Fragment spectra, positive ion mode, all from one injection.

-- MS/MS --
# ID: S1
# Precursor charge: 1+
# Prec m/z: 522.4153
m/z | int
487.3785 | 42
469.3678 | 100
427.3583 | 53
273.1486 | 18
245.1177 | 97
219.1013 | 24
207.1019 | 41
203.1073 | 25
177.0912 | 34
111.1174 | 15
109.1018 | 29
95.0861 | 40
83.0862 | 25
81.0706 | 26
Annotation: Composition C31H56NO5+; not identified further. Estimated probability 0.98. Observed at 11.1 min.
Annotated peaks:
m/z 81.0706 C6H9+
m/z 83.0862 C6H11+
m/z 95.0861 C7H11+
m/z 109.1018 C8H13+
m/z 111.1174 C8H15+
m/z 177.0912 C11H13O2+
m/z 203.1073 C13H15O2+
m/z 207.1019 C12H15O3+
m/z 219.1013 C13H15O3+
m/z 245.1177 C15H17O3+
m/z 273.1486 C17H21O3+
m/z 427.3583 C29H47O2+ (loss of C2H9NO3)
m/z 469.3678 C31H49O3+ (loss of 2 H2O + NH3)
m/z 487.3785 C31H51O4+ (loss of H2O + NH3)

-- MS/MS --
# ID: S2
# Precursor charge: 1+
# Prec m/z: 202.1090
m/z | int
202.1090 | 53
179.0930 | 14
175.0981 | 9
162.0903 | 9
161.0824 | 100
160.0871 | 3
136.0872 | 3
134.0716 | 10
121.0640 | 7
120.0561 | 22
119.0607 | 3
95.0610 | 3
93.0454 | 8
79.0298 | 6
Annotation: Composition C10H12N5+; not identified further. Estimated probability 0.99. Observed at 11.1 min.
Annotated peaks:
m/z 79.0298 C4H3N2+ (loss of C6H9N3)
m/z 93.0454 C5H5N2+ (loss of C5H7N3)
m/z 120.0561 C6H6N3+ (loss of C4H6N2)
m/z 134.0716 C7H8N3+ (loss of C3H4N2)
m/z 161.0824 C8H9N4+ (loss of C2H3N)
m/z 175.0981 C9H11N4+ (loss of HCN)
m/z 202.1090 C10H12N5+ precursor

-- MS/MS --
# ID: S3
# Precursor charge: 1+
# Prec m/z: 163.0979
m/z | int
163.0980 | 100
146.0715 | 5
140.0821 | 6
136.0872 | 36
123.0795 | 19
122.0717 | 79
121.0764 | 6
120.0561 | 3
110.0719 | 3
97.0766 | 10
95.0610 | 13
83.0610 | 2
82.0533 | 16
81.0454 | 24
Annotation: Composition C8H11N4+; not identified further. Estimated probability 1.00. Observed at 11.1 min.
Annotated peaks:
m/z 81.0454 C4H5N2+ (loss of C4H6N2)
m/z 95.0610 C5H7N2+ (loss of C3H4N2)
m/z 97.0766 C5H9N2+ (loss of C3H2N2)
m/z 121.0764 C7H9N2+ (loss of CH2N2)
m/z 122.0717 C6H8N3+ (loss of C2H3N)
m/z 123.0795 C6H9N3+•
m/z 136.0872 C7H10N3+ (loss of HCN)
m/z 146.0715 C8H8N3+ (loss of NH3)
m/z 163.0980 C8H11N4+ precursor

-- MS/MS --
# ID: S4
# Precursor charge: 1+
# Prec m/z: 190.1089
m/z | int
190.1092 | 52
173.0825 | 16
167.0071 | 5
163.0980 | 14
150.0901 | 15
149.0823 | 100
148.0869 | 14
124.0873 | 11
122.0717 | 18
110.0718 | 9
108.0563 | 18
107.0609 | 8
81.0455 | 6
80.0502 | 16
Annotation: Composition C9H12N5+; not identified further. Estimated probability 0.99. Observed at 11.2 min.
Annotated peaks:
m/z 80.0502 C5H6N+ (loss of C4H6N4)
m/z 81.0455 C4H5N2+ (loss of C5H7N3)
m/z 107.0609 C6H7N2+ (loss of C3H5N3)
m/z 108.0563 C5H6N3+ (loss of C4H6N2)
m/z 110.0718 C5H8N3+ (loss of C4H4N2)
m/z 122.0717 C6H8N3+ (loss of C3H4N2)
m/z 124.0873 C6H10N3+ (loss of C3H2N2)
m/z 148.0869 C8H10N3+ (loss of CH2N2)
m/z 149.0823 C7H9N4+ (loss of C2H3N)
m/z 150.0901 C7H10N4+•
m/z 163.0980 C8H11N4+ (loss of HCN)
m/z 173.0825 C9H9N4+ (loss of NH3)
m/z 190.1092 C9H12N5+ precursor

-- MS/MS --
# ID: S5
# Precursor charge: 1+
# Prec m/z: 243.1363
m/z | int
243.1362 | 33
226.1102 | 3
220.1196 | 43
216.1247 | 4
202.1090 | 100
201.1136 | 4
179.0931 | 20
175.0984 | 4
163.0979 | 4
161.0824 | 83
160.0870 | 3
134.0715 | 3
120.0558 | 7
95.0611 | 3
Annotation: Composition C12H15N6+; not identified further. Another ion of the same compound would help confirm this. Estimated probability 0.95. Observed at 11.2 min.
Annotated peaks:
m/z 120.0558 C6H6N3+ (loss of C6H9N3)
m/z 161.0824 C8H9N4+ (loss of C4H6N2)
m/z 175.0984 C9H11N4+ (loss of C3H4N2)
m/z 202.1090 C10H12N5+ (loss of C2H3N)
m/z 216.1247 C11H14N5+ (loss of HCN)
m/z 243.1362 C12H15N6+ precursor

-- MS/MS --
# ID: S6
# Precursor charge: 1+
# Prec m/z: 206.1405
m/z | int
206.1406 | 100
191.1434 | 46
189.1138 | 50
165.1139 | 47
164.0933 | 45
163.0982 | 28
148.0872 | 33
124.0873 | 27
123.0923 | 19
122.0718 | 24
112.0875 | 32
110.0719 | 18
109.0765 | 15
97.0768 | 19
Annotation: Composition C10H16N5+; not identified further. Estimated probability 0.97. Observed at 11.2 min.
Annotated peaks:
m/z 97.0768 C5H9N2+ (loss of C5H7N3)
m/z 109.0765 C6H9N2+ (loss of C4H7N3)
m/z 110.0719 C5H8N3+ (loss of C5H8N2)
m/z 112.0875 C5H10N3+ (loss of C5H6N2)
m/z 122.0718 C6H8N3+ (loss of C4H8N2)
m/z 123.0923 C7H11N2+ (loss of C3H5N3)
m/z 124.0873 C6H10N3+ (loss of C4H6N2)
m/z 148.0872 C8H10N3+ (loss of C2H6N2)
m/z 163.0982 C8H11N4+ (loss of C2H5N)
m/z 164.0933 C7H10N5+ (loss of C3H6)
m/z 165.1139 C8H13N4+ (loss of C2H3N)
m/z 189.1138 C10H13N4+ (loss of NH3)
m/z 206.1406 C10H16N5+ precursor

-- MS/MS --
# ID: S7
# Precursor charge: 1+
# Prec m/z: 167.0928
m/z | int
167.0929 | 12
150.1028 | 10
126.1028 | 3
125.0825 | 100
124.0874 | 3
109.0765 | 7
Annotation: C7H11N4O+; most likely C7H10N4O as [M+H]+. No structure assigned. Estimated probability 0.91. Observed at 11.2 min.
Annotated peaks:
m/z 109.0765 C6H9N2+ (loss of CH2N2O)
m/z 125.0825 C5H9N4+ (loss of C2H2O)
m/z 167.0929 C7H11N4O+ precursor
Chance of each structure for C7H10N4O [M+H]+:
CC(=O)Nc1nc(C)nc(C)n1 (in silico), p=9%
CC(=O)Nc1nnc(C)c(C)n1 (in silico), p=5%
N-(4-amino-2-methylpyrimidin-5-yl)acetamide, CC(=O)Nc1cnc(C)nc1N, p=4%
none of these, p=82%

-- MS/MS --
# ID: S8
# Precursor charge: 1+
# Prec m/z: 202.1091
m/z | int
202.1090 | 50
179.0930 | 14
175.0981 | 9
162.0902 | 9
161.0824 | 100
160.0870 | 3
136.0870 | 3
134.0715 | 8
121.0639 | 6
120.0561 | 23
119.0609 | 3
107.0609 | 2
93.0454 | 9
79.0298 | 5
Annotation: Composition C10H12N5+; not identified further. Estimated probability 0.99. Observed at 11.2 min.
Annotated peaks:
m/z 79.0298 C4H3N2+ (loss of C6H9N3)
m/z 93.0454 C5H5N2+ (loss of C5H7N3)
m/z 120.0561 C6H6N3+ (loss of C4H6N2)
m/z 134.0715 C7H8N3+ (loss of C3H4N2)
m/z 161.0824 C8H9N4+ (loss of C2H3N)
m/z 175.0981 C9H11N4+ (loss of HCN)
m/z 202.1090 C10H12N5+ precursor

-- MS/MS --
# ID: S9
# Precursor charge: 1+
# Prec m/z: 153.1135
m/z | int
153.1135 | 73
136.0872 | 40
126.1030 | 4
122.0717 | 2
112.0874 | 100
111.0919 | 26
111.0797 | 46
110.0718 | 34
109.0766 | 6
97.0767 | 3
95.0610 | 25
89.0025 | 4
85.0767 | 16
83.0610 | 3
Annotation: Composition C7H13N4+; not identified further. Estimated probability 1.00. Observed at 11.2 min.
Annotated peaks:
m/z 85.0767 C4H9N2+ (loss of C3H4N2)
m/z 95.0610 C5H7N2+ (loss of C2H6N2)
m/z 109.0766 C6H9N2+ (loss of CH4N2)
m/z 110.0718 C5H8N3+ (loss of C2H5N)
m/z 111.0919 C6H11N2+ (loss of CH2N2)
m/z 112.0874 C5H10N3+ (loss of C2H3N)
m/z 126.1030 C6H12N3+ (loss of HCN)
m/z 136.0872 C7H10N3+ (loss of NH3)
m/z 153.1135 C7H13N4+ precursor

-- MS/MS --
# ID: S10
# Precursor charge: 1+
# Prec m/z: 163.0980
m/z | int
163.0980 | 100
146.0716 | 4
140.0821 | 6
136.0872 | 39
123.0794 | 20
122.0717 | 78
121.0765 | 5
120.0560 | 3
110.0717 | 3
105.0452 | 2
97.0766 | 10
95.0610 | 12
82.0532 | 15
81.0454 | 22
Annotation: Composition C8H11N4+; not identified further. Estimated probability 1.00. Observed at 11.2 min.
Annotated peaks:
m/z 81.0454 C4H5N2+ (loss of C4H6N2)
m/z 95.0610 C5H7N2+ (loss of C3H4N2)
m/z 97.0766 C5H9N2+ (loss of C3H2N2)
m/z 121.0765 C7H9N2+ (loss of CH2N2)
m/z 122.0717 C6H8N3+ (loss of C2H3N)
m/z 123.0794 C6H9N3+•
m/z 136.0872 C7H10N3+ (loss of HCN)
m/z 146.0716 C8H8N3+ (loss of NH3)
m/z 163.0980 C8H11N4+ precursor

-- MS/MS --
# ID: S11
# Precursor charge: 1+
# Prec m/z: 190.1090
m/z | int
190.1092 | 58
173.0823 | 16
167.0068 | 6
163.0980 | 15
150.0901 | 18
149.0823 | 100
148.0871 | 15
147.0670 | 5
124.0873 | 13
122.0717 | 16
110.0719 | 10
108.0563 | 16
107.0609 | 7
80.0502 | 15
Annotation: Composition C9H12N5+; not identified further. Estimated probability 0.99. Observed at 11.3 min.
Annotated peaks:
m/z 80.0502 C5H6N+ (loss of C4H6N4)
m/z 107.0609 C6H7N2+ (loss of C3H5N3)
m/z 108.0563 C5H6N3+ (loss of C4H6N2)
m/z 110.0719 C5H8N3+ (loss of C4H4N2)
m/z 122.0717 C6H8N3+ (loss of C3H4N2)
m/z 124.0873 C6H10N3+ (loss of C3H2N2)
m/z 147.0670 C7H7N4+ (loss of C2H5N)
m/z 148.0871 C8H10N3+ (loss of CH2N2)
m/z 149.0823 C7H9N4+ (loss of C2H3N)
m/z 150.0901 C7H10N4+•
m/z 163.0980 C8H11N4+ (loss of HCN)
m/z 173.0823 C9H9N4+ (loss of NH3)
m/z 190.1092 C9H12N5+ precursor

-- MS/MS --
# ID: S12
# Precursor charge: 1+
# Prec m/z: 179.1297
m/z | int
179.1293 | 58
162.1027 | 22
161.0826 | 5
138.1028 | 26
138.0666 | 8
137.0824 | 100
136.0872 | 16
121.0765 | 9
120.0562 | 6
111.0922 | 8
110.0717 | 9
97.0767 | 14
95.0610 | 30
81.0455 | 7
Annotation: Composition C9H15N4+; not identified further. Estimated probability 0.99. Observed at 11.3 min.
Annotated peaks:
m/z 81.0455 C4H5N2+ (loss of C5H10N2)
m/z 95.0610 C5H7N2+ (loss of C4H8N2)
m/z 97.0767 C5H9N2+ (loss of C4H6N2)
m/z 110.0717 C5H8N3+ (loss of C4H7N)
m/z 111.0922 C6H11N2+ (loss of C3H4N2)
m/z 120.0562 C6H6N3+ (loss of C3H9N)
m/z 121.0765 C7H9N2+ (loss of C2H6N2)
m/z 136.0872 C7H10N3+ (loss of C2H5N)
m/z 137.0824 C6H9N4+ (loss of C3H6)
m/z 138.1028 C7H12N3+ (loss of C2H3N)
m/z 162.1027 C9H12N3+ (loss of NH3)
m/z 179.1293 C9H15N4+ precursor

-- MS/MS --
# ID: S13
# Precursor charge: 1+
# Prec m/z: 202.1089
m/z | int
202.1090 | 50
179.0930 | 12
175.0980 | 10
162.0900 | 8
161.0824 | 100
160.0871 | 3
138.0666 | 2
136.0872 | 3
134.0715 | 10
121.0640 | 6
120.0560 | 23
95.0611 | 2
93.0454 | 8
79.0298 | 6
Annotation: Composition C10H12N5+; not identified further. Estimated probability 0.99. Observed at 11.3 min.
Annotated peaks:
m/z 79.0298 C4H3N2+ (loss of C6H9N3)
m/z 93.0454 C5H5N2+ (loss of C5H7N3)
m/z 120.0560 C6H6N3+ (loss of C4H6N2)
m/z 134.0715 C7H8N3+ (loss of C3H4N2)
m/z 161.0824 C8H9N4+ (loss of C2H3N)
m/z 175.0980 C9H11N4+ (loss of HCN)
m/z 202.1090 C10H12N5+ precursor

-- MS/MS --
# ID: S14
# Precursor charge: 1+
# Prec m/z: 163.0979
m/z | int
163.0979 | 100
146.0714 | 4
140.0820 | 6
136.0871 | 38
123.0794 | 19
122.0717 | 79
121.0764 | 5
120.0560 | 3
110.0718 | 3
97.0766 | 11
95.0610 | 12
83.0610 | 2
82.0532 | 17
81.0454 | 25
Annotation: Composition C8H11N4+; not identified further. Estimated probability 1.00. Observed at 11.3 min.
Annotated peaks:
m/z 81.0454 C4H5N2+ (loss of C4H6N2)
m/z 95.0610 C5H7N2+ (loss of C3H4N2)
m/z 97.0766 C5H9N2+ (loss of C3H2N2)
m/z 121.0764 C7H9N2+ (loss of CH2N2)
m/z 122.0717 C6H8N3+ (loss of C2H3N)
m/z 123.0794 C6H9N3+•
m/z 136.0871 C7H10N3+ (loss of HCN)
m/z 146.0714 C8H8N3+ (loss of NH3)
m/z 163.0979 C8H11N4+ precursor

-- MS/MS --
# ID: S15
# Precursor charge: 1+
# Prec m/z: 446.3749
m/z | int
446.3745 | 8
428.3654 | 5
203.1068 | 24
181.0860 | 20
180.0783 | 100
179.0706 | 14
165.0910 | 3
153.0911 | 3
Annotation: C27H48N3O2+ fits the precursor and fragments; [M+H]+ of C27H47N3O2. Structure not assigned. Observed at 11.3 min.
Annotated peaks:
m/z 179.0706 C8H9N3O2+•
m/z 180.0783 C8H10N3O2+
m/z 181.0860 C8H11N3O2+•
m/z 203.1068 C13H15O2+
m/z 428.3654 C27H46N3O+ (loss of H2O)
m/z 446.3745 C27H48N3O2+ precursor

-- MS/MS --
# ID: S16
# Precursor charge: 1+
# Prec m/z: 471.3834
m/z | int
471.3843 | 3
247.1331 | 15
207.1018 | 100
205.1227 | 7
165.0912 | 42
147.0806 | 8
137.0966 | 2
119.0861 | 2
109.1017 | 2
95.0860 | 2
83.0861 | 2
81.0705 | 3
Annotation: Composition C31H51O3+; not identified further. Estimated probability 1.00. Observed at 11.4 min.
Annotated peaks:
m/z 147.0806 C10H11O+
m/z 165.0912 C10H13O2+
m/z 205.1227 C13H17O2+
m/z 207.1018 C12H15O3+
m/z 247.1331 C15H19O3+
m/z 471.3843 C31H51O3+ precursor

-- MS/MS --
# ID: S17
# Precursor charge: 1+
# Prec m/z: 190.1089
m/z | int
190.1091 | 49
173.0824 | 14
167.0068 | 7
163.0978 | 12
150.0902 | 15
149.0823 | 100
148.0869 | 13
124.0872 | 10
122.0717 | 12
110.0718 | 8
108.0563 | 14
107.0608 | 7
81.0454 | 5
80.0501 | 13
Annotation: Composition C9H12N5+; not identified further. Estimated probability 0.99. Observed at 11.4 min.
Annotated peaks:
m/z 80.0501 C5H6N+ (loss of C4H6N4)
m/z 81.0454 C4H5N2+ (loss of C5H7N3)
m/z 107.0608 C6H7N2+ (loss of C3H5N3)
m/z 108.0563 C5H6N3+ (loss of C4H6N2)
m/z 110.0718 C5H8N3+ (loss of C4H4N2)
m/z 122.0717 C6H8N3+ (loss of C3H4N2)
m/z 124.0872 C6H10N3+ (loss of C3H2N2)
m/z 148.0869 C8H10N3+ (loss of CH2N2)
m/z 149.0823 C7H9N4+ (loss of C2H3N)
m/z 150.0902 C7H10N4+•
m/z 163.0978 C8H11N4+ (loss of HCN)
m/z 173.0824 C9H9N4+ (loss of NH3)
m/z 190.1091 C9H12N5+ precursor

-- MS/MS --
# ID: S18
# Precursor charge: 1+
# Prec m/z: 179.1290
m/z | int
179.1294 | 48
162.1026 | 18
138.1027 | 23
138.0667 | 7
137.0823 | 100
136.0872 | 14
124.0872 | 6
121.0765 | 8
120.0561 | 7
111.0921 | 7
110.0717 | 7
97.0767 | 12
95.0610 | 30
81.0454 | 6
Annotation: Composition C9H15N4+; not identified further. Estimated probability 0.99. Observed at 11.4 min.
Annotated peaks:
m/z 81.0454 C4H5N2+ (loss of C5H10N2)
m/z 95.0610 C5H7N2+ (loss of C4H8N2)
m/z 97.0767 C5H9N2+ (loss of C4H6N2)
m/z 110.0717 C5H8N3+ (loss of C4H7N)
m/z 111.0921 C6H11N2+ (loss of C3H4N2)
m/z 120.0561 C6H6N3+ (loss of C3H9N)
m/z 121.0765 C7H9N2+ (loss of C2H6N2)
m/z 124.0872 C6H10N3+ (loss of C3H5N)
m/z 136.0872 C7H10N3+ (loss of C2H5N)
m/z 137.0823 C6H9N4+ (loss of C3H6)
m/z 138.1027 C7H12N3+ (loss of C2H3N)
m/z 162.1026 C9H12N3+ (loss of NH3)
m/z 179.1294 C9H15N4+ precursor

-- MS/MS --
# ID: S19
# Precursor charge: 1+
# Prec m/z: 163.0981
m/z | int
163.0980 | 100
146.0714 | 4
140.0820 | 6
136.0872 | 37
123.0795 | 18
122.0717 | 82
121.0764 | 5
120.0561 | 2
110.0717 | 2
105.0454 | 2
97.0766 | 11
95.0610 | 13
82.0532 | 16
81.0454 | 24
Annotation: Composition C8H11N4+; not identified further. Estimated probability 1.00. Observed at 11.4 min.
Annotated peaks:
m/z 81.0454 C4H5N2+ (loss of C4H6N2)
m/z 95.0610 C5H7N2+ (loss of C3H4N2)
m/z 97.0766 C5H9N2+ (loss of C3H2N2)
m/z 121.0764 C7H9N2+ (loss of CH2N2)
m/z 122.0717 C6H8N3+ (loss of C2H3N)
m/z 123.0795 C6H9N3+•
m/z 136.0872 C7H10N3+ (loss of HCN)
m/z 146.0714 C8H8N3+ (loss of NH3)
m/z 163.0980 C8H11N4+ precursor

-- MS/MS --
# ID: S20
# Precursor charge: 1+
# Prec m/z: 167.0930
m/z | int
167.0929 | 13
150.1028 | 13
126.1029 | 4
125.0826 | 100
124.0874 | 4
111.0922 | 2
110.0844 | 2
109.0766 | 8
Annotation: C7H11N4O+; most likely C7H10N4O as [M+H]+. No structure assigned. Class: Organonitrogen compounds. Estimated probability 0.94. Observed at 11.5 min.
Annotated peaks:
m/z 109.0766 C6H9N2+ (loss of CH2N2O)
m/z 125.0826 C5H9N4+ (loss of C2H2O)
m/z 167.0929 C7H11N4O+ precursor
Chance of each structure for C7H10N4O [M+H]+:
CC(=O)Nc1nc(C)nc(C)n1 (in silico), p=6%
CC(=O)Nc1nnc(C)c(C)n1 (in silico), p=5%
N-[6-(methylamino)pyrimidin-4-yl]acetamide, CNc1cc(NC(C)=O)ncn1, p=4%
none of these, p=85%

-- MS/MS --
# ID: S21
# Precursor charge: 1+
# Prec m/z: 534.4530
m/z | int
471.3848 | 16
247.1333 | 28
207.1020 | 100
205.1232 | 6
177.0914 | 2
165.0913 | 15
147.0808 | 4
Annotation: Composition C33H60NO4+; not identified further. Estimated probability 0.99. Observed at 11.5 min.
Annotated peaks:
m/z 165.0913 C10H13O2+
m/z 205.1232 C13H17O2+
m/z 207.1020 C12H15O3+
m/z 247.1333 C15H19O3+
m/z 471.3848 C31H51O3+ (loss of C2H9NO)

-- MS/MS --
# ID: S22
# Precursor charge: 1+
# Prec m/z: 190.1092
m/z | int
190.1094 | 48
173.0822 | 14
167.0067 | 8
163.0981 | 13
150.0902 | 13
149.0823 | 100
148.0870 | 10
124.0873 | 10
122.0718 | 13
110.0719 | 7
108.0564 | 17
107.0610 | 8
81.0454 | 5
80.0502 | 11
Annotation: Composition C9H12N5+; not identified further. Estimated probability 0.99. Observed at 11.5 min.
Annotated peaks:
m/z 80.0502 C5H6N+ (loss of C4H6N4)
m/z 81.0454 C4H5N2+ (loss of C5H7N3)
m/z 107.0610 C6H7N2+ (loss of C3H5N3)
m/z 108.0564 C5H6N3+ (loss of C4H6N2)
m/z 110.0719 C5H8N3+ (loss of C4H4N2)
m/z 122.0718 C6H8N3+ (loss of C3H4N2)
m/z 124.0873 C6H10N3+ (loss of C3H2N2)
m/z 148.0870 C8H10N3+ (loss of CH2N2)
m/z 149.0823 C7H9N4+ (loss of C2H3N)
m/z 150.0902 C7H10N4+•
m/z 163.0981 C8H11N4+ (loss of HCN)
m/z 173.0822 C9H9N4+ (loss of NH3)
m/z 190.1094 C9H12N5+ precursor

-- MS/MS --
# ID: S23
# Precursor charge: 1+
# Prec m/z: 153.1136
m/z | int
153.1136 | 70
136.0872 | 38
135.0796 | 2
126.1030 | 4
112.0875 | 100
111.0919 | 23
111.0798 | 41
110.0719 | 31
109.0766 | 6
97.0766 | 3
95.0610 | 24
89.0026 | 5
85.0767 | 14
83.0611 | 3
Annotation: Composition C7H13N4+; not identified further. Estimated probability 1.00. Observed at 11.5 min.
Annotated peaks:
m/z 85.0767 C4H9N2+ (loss of C3H4N2)
m/z 95.0610 C5H7N2+ (loss of C2H6N2)
m/z 109.0766 C6H9N2+ (loss of CH4N2)
m/z 110.0719 C5H8N3+ (loss of C2H5N)
m/z 111.0919 C6H11N2+ (loss of CH2N2)
m/z 112.0875 C5H10N3+ (loss of C2H3N)
m/z 136.0872 C7H10N3+ (loss of NH3)
m/z 153.1136 C7H13N4+ precursor

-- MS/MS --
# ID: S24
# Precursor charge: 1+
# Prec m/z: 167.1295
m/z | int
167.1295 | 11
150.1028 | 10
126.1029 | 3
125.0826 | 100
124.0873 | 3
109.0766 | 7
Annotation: C8H15N4+; most likely C8H14N4 as [M+H]+. No structure assigned. Estimated probability 0.89. Observed at 11.5 min.
Annotated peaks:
m/z 109.0766 C6H9N2+ (loss of C2H6N2)
m/z 125.0826 C5H9N4+ (loss of C3H6)
m/z 150.1028 C8H12N3+ (loss of NH3)
m/z 167.1295 C8H15N4+ precursor

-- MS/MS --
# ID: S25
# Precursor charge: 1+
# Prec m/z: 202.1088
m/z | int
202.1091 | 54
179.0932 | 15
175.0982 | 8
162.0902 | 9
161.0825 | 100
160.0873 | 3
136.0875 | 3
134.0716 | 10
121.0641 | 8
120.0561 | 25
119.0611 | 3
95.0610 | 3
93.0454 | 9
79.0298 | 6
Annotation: Composition C10H12N5+; not identified further. Estimated probability 0.99. Observed at 11.5 min.
Annotated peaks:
m/z 79.0298 C4H3N2+ (loss of C6H9N3)
m/z 93.0454 C5H5N2+ (loss of C5H7N3)
m/z 120.0561 C6H6N3+ (loss of C4H6N2)
m/z 134.0716 C7H8N3+ (loss of C3H4N2)
m/z 161.0825 C8H9N4+ (loss of C2H3N)
m/z 175.0982 C9H11N4+ (loss of HCN)
m/z 202.1091 C10H12N5+ precursor

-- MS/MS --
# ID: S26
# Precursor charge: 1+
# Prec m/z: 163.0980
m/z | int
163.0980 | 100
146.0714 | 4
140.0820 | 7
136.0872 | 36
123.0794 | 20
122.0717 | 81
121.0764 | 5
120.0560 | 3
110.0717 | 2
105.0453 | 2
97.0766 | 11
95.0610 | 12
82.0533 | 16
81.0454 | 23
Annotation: Composition C8H11N4+; not identified further. Estimated probability 1.00. Observed at 11.5 min.
Annotated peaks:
m/z 81.0454 C4H5N2+ (loss of C4H6N2)
m/z 95.0610 C5H7N2+ (loss of C3H4N2)
m/z 97.0766 C5H9N2+ (loss of C3H2N2)
m/z 121.0764 C7H9N2+ (loss of CH2N2)
m/z 122.0717 C6H8N3+ (loss of C2H3N)
m/z 123.0794 C6H9N3+•
m/z 136.0872 C7H10N3+ (loss of HCN)
m/z 146.0714 C8H8N3+ (loss of NH3)
m/z 163.0980 C8H11N4+ precursor

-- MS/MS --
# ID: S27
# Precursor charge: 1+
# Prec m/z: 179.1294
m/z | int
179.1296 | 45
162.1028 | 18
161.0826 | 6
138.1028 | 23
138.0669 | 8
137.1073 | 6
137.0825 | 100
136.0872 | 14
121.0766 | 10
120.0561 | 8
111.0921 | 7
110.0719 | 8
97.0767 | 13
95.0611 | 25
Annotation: Composition C9H15N4+; not identified further. Estimated probability 0.99. Observed at 11.5 min.
Annotated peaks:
m/z 95.0611 C5H7N2+ (loss of C4H8N2)
m/z 97.0767 C5H9N2+ (loss of C4H6N2)
m/z 110.0719 C5H8N3+ (loss of C4H7N)
m/z 111.0921 C6H11N2+ (loss of C3H4N2)
m/z 120.0561 C6H6N3+ (loss of C3H9N)
m/z 121.0766 C7H9N2+ (loss of C2H6N2)
m/z 136.0872 C7H10N3+ (loss of C2H5N)
m/z 137.0825 C6H9N4+ (loss of C3H6)
m/z 137.1073 C8H13N2+ (loss of CH2N2)
m/z 138.1028 C7H12N3+ (loss of C2H3N)
m/z 162.1028 C9H12N3+ (loss of NH3)
m/z 179.1296 C9H15N4+ precursor

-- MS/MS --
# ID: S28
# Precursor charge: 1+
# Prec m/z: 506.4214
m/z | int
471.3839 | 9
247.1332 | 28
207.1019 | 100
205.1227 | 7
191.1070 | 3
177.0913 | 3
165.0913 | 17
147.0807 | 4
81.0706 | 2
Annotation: Composition C31H56NO4+; not identified further. Estimated probability 1.00. Observed at 11.5 min.
Annotated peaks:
m/z 147.0807 C10H11O+
m/z 165.0913 C10H13O2+
m/z 205.1227 C13H17O2+
m/z 207.1019 C12H15O3+
m/z 247.1332 C15H19O3+
m/z 471.3839 C31H51O3+ (loss of H2O + NH3)

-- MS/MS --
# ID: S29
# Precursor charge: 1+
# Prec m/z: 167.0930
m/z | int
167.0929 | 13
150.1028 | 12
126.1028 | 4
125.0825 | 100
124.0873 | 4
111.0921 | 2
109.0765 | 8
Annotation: C7H11N4O+; most likely C7H10N4O as [M+H]+. No structure assigned. Class: Organonitrogen compounds. Estimated probability 0.94. Observed at 11.5 min.
Annotated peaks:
m/z 109.0765 C6H9N2+ (loss of CH2N2O)
m/z 125.0825 C5H9N4+ (loss of C2H2O)
m/z 167.0929 C7H11N4O+ precursor
Chance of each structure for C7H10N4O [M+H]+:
CC(=O)Nc1nc(C)nc(C)n1 (in silico), p=6%
CC(=O)Nc1nnc(C)c(C)n1 (in silico), p=5%
N-[6-(methylamino)pyrimidin-4-yl]acetamide, CNc1cc(NC(C)=O)ncn1, p=4%
none of these, p=85%

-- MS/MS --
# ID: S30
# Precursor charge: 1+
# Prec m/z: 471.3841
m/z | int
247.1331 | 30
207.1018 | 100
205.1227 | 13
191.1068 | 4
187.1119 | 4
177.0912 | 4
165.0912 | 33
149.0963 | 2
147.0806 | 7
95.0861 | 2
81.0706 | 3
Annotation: Composition C31H51O3+; not identified further. Estimated probability 1.00. Observed at 11.6 min.
Annotated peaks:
m/z 147.0806 C10H11O+
m/z 165.0912 C10H13O2+
m/z 177.0912 C11H13O2+
m/z 191.1068 C12H15O2+
m/z 205.1227 C13H17O2+
m/z 207.1018 C12H15O3+
m/z 247.1331 C15H19O3+

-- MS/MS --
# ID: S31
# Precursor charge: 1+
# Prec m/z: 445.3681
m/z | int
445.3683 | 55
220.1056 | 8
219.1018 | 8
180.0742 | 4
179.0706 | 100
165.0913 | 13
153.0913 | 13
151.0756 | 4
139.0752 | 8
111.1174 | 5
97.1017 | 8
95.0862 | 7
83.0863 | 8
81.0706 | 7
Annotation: Composition C29H49O3+; not identified further. Estimated probability 0.97. Observed at 11.6 min.
Annotated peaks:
m/z 81.0706 C6H9+
m/z 83.0863 C6H11+
m/z 95.0862 C7H11+
m/z 97.1017 C7H13+
m/z 111.1174 C8H15+
m/z 139.0752 C8H11O2+
m/z 151.0756 C9H11O2+
m/z 153.0913 C9H13O2+
m/z 165.0913 C10H13O2+
m/z 179.0706 C10H11O3+
m/z 219.1018 C13H15O3+
m/z 445.3683 C29H49O3+ precursor

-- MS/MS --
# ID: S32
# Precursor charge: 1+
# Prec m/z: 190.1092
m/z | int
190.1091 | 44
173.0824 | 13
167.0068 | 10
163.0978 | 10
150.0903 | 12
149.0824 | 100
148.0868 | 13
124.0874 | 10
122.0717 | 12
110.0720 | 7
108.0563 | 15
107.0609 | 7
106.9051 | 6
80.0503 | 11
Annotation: Composition C9H12N5+; not identified further. Estimated probability 0.99. Observed at 11.6 min.
Annotated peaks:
m/z 80.0503 C5H6N+ (loss of C4H6N4)
m/z 107.0609 C6H7N2+ (loss of C3H5N3)
m/z 108.0563 C5H6N3+ (loss of C4H6N2)
m/z 110.0720 C5H8N3+ (loss of C4H4N2)
m/z 122.0717 C6H8N3+ (loss of C3H4N2)
m/z 124.0874 C6H10N3+ (loss of C3H2N2)
m/z 148.0868 C8H10N3+ (loss of CH2N2)
m/z 149.0824 C7H9N4+ (loss of C2H3N)
m/z 150.0903 C7H10N4+•
m/z 163.0978 C8H11N4+ (loss of HCN)
m/z 173.0824 C9H9N4+ (loss of NH3)
m/z 190.1091 C9H12N5+ precursor

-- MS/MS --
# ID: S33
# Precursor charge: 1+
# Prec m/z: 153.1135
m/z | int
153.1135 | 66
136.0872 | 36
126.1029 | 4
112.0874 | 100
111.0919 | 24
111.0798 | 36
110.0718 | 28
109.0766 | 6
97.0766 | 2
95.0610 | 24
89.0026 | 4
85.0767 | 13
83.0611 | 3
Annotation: Composition C7H13N4+; not identified further. Estimated probability 1.00. Observed at 11.6 min.
Annotated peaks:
m/z 85.0767 C4H9N2+ (loss of C3H4N2)
m/z 95.0610 C5H7N2+ (loss of C2H6N2)
m/z 109.0766 C6H9N2+ (loss of CH4N2)
m/z 110.0718 C5H8N3+ (loss of C2H5N)
m/z 111.0919 C6H11N2+ (loss of CH2N2)
m/z 112.0874 C5H10N3+ (loss of C2H3N)
m/z 126.1029 C6H12N3+ (loss of HCN)
m/z 136.0872 C7H10N3+ (loss of NH3)
m/z 153.1135 C7H13N4+ precursor

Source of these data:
Sample origin: Mus musculus
MS platform: Q Exactive
Method: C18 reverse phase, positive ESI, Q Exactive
Extract: methanol-water (4:1)
Health: healthy
Material: feces
Dataset: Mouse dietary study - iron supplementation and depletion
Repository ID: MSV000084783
